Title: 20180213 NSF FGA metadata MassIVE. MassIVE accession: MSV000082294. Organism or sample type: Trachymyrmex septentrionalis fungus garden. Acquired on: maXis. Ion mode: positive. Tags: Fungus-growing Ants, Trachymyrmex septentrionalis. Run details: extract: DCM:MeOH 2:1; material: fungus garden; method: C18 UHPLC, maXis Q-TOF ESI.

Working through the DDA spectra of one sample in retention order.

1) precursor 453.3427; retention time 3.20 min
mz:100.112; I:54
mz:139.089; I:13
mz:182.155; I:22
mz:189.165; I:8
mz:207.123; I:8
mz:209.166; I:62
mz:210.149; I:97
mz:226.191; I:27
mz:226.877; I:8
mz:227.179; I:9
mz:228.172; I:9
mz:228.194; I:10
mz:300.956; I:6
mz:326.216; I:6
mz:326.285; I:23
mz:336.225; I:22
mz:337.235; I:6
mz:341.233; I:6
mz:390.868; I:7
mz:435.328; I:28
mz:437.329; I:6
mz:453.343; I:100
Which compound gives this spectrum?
Ion formula C24H45N4O4+; adduct and structure open. Class: Lactams.
Peaks: 453.343: precursor; 435.328: C24H43N4O3+ loss of H2O; 337.235: C20H33O4+ loss of C4H12N4; 336.225: C18H30N3O3+ loss of C6H15NO; 326.285: C23H36N+ loss of CH9N3O4; 227.179: C17H23+; 226.191: C12H24N3O+; 210.149: C12H20NO2+; 209.166: C12H21N2O+; 207.123: C10H15N4O+; 100.112: C6H14N+

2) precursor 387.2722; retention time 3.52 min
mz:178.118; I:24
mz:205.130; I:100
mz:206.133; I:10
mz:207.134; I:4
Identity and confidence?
Ion formula C20H36N4NaO2+; adduct and structure open.
Peaks: 205.130: C10H18N2NaO+ loss of C10H18N2O

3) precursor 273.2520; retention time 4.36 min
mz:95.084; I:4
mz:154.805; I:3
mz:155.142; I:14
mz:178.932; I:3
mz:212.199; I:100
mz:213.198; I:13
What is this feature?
Ion formula C15H33N2O2+; adduct and structure open.
Peaks: 212.199: C13H26NO+ loss of C2H7NO; 155.142: C10H19O+ loss of C5H14N2O

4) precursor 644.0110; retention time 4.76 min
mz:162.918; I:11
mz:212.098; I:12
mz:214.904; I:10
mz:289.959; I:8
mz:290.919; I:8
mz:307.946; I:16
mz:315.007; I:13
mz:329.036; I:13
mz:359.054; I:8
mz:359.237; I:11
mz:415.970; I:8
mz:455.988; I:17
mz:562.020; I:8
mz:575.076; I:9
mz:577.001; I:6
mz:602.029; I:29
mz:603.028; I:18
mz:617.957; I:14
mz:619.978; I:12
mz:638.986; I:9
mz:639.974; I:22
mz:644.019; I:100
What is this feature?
Unassigned.

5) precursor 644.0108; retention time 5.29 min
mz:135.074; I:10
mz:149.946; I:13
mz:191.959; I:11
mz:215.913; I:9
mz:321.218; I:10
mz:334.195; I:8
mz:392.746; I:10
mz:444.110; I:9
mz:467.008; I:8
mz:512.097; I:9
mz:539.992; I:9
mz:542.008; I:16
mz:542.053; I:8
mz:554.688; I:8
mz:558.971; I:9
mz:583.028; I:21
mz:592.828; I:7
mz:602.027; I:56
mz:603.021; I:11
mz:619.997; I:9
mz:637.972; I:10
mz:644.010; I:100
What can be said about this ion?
No annotation.

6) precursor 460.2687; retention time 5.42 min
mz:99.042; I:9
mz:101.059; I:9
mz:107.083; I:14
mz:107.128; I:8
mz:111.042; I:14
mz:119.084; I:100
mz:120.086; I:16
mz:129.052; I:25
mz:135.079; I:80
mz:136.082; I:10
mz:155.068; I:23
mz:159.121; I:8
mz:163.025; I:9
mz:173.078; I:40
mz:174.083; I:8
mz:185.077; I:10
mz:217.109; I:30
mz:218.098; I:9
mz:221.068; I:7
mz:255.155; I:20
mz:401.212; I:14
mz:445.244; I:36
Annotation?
Ion formula C26H38NO6+; adduct and structure open.
Peaks: 135.079: C9H11O+; 119.084: C9H11+; 101.059: C5H9O2+

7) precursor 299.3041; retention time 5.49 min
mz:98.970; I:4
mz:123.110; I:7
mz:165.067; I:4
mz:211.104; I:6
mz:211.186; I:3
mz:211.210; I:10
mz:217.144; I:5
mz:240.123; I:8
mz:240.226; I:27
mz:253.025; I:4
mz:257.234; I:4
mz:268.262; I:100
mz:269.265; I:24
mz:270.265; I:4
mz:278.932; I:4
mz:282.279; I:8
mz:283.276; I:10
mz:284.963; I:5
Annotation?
Likely formula C18H38N2O ([M+H]+, ion C18H39N2O+).
Peaks: 283.276: C17H35N2O+ loss of CH4; 282.279: C18H36NO+ loss of NH3; 268.262: C17H34NO+ loss of CH5N

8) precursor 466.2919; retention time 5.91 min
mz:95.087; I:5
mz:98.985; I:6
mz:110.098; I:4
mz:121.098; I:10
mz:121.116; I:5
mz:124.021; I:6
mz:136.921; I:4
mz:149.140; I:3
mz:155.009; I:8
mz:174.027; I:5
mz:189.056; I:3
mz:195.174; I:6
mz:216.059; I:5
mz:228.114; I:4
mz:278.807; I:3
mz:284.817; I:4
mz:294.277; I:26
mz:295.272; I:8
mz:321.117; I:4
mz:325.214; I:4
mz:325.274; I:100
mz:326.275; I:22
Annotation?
LPE 17:1, C22H44NO7P, [M+H]+; lysophosphatidylethanolamine by its class-specific fragments.
Peaks: 325.274: C20H37O3+ loss of C2H8NO4P; 325.214: C15H34O5P+ loss of C7H11NO2; 294.277: C19H36NO+ loss of C3H9O6P; 195.174: C13H23O+; 98.985: H4O4P+

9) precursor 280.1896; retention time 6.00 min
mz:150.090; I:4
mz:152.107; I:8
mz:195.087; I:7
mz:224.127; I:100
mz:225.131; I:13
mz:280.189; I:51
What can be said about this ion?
Likely formula C16H25NO3 ([M+H]+, ion C16H26NO3+).
Peaks: 280.189: precursor; 224.127: C12H18NO3+ loss of C4H8; 152.107: C9H14NO+ loss of C7H12O2; 150.090: C9H12NO+ loss of C7H14O2

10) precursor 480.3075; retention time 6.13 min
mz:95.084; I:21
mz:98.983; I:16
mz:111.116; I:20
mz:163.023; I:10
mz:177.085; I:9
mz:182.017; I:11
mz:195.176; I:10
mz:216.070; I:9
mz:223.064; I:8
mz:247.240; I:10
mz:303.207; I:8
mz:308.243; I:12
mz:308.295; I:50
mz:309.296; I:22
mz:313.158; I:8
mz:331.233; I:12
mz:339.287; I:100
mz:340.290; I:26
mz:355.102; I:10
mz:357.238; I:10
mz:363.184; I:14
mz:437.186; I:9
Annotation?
Lipid: LPE 18:1 (C23H46NO7P, [M+H]+). Double-bond position and branching are not determined.
Peaks: 357.238: C16H38O6P+ loss of C7H9NO; 339.287: C21H39O3+ loss of C2H8NO4P; 308.295: C20H38NO+ loss of C3H9O6P; 303.207: C16H32O3P+ loss of C7H15NO4; 247.240: C18H31+; 111.116: C8H15+; 98.983: H4O4P+; 95.084: C7H11+

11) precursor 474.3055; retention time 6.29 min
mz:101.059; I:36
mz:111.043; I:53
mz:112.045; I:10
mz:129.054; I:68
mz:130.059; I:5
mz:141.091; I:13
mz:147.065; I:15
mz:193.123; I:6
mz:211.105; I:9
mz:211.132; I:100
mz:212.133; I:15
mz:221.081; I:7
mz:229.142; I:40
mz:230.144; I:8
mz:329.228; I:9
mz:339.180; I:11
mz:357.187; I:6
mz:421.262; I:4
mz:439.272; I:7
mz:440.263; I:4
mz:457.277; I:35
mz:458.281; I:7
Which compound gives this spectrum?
Likely formula C24H40O8 ([M+NH4]+, ion C24H44NO8+).
Peaks: 457.277: C24H41O8+ loss of NH3; 440.263: C23H38NO7+ loss of CH6O; 229.142: C12H21O4+; 221.081: C12H13O4+; 211.132: C12H19O3+; 193.123: C12H17O2+; 147.065: C6H11O4+; 141.091: C8H13O2+; 129.054: C6H9O3+; 111.043: C6H7O2+; 101.059: C5H9O2+
Candidates for C24H40O8 [M+NH4]+, with the chance of each: O=C1CCCCC(=O)OCCCCCCOC(=O)CCCCC(=O)OCCCCCCO1 (in silico) 0.21; other 0.79

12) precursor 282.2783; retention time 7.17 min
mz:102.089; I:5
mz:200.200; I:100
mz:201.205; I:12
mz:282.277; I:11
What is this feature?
Likely formula C18H35NO ([M+H]+, ion C18H36NO+).
Peaks: 282.277: precursor; 200.200: C12H26NO+ loss of C6H10
Candidates for C18H35NO [M+H]+, with the chance of each: N-cyclohexyldodecanamide, CCCCCCCCCCCC(=O)NC1CCCCC1 0.46; other 0.54

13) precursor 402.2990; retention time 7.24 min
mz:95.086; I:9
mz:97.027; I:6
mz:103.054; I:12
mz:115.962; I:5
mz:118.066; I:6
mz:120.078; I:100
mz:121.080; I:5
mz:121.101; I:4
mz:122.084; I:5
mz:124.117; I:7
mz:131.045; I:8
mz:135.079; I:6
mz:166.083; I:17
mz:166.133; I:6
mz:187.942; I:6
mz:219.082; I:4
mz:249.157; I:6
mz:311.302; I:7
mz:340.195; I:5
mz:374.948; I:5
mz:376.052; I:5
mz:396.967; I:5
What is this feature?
Ion formula C25H40NO3+; adduct and structure open. Class: Carboxylic acids and derivatives.
Peaks: 135.079: C9H11O+; 121.101: C9H13+; 103.054: C8H7+; 95.086: C7H11+

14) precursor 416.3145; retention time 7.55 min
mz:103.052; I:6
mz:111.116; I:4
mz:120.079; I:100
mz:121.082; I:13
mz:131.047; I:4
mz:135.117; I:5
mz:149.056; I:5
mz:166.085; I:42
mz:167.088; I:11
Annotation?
FA 17:1 amide of phenylalanine, C26H41NO3, [M+H]+ (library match). Double-bond position and branching are not determined. Class: N-acyl amide.
Peaks: 166.085: C9H12NO2+; 135.117: C10H15+

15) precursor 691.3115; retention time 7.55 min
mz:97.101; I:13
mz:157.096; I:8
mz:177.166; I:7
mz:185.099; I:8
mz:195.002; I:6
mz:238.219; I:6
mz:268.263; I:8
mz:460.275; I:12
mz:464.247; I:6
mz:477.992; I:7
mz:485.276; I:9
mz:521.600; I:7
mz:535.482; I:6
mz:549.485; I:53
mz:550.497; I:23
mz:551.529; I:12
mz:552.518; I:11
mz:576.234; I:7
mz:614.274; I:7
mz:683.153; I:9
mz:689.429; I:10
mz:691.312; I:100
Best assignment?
Not annotated.

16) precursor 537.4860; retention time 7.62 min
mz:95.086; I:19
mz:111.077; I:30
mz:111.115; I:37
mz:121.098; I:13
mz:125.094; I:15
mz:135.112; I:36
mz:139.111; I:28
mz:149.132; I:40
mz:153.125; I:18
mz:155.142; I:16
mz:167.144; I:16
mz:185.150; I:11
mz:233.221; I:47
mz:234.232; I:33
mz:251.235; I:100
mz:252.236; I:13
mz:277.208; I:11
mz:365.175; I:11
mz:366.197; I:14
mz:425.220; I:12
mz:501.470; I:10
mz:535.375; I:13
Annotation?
Ion formula C34H65O4+; adduct and structure open. Class: Fatty Acyls.
Peaks: 501.470: C34H61O2+ loss of 2 H2O; 251.235: C17H31O+; 167.144: C11H19O+; 155.142: C10H19O+; 149.132: C11H17+; 139.111: C9H15O+; 111.115: C8H15+; 95.086: C7H11+

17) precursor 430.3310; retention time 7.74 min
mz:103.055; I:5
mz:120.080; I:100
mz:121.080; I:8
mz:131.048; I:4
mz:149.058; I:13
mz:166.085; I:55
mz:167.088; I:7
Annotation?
Likely formula C27H43NO3 ([M+H]+, ion C27H44NO3+). Class: Carboxylic acids and derivatives.
Peaks: 166.085: C9H12NO2+; 149.058: C9H9O2+; 131.048: C9H7O+; 120.080: C8H10N+; 103.055: C8H7+

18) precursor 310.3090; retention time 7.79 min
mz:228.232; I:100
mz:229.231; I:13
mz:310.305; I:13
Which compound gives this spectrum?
Likely formula C20H39NO ([M+H]+, ion C20H40NO+).
Peaks: 228.232: C14H30NO+ loss of C6H10
Candidates for C20H39NO [M+H]+, with the chance of each: N-cyclohexyltetradecanamide, CCCCCCCCCCCCCC(=O)NC1CCCCC1 0.46; other 0.54

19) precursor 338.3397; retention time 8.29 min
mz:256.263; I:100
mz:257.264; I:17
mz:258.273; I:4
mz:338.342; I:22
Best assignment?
Likely formula C22H43NO ([M+H]+, ion C22H44NO+). Class: Fatty Acyls.
Peaks: 338.342: precursor; 256.263: C16H34NO+ loss of C6H10
Candidates for C22H43NO [M+H]+, with the chance of each: N-cyclohexylhexadecanamide, CCCCCCCCCCCCCCCC(=O)NC1CCCCC1 0.53; other 0.47

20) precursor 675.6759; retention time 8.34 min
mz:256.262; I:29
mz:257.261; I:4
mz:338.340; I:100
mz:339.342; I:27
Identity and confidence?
Ion formula C44H87N2O2+; adduct and structure open.
Peaks: 338.340: C22H44NO+; 256.262: C16H34NO+
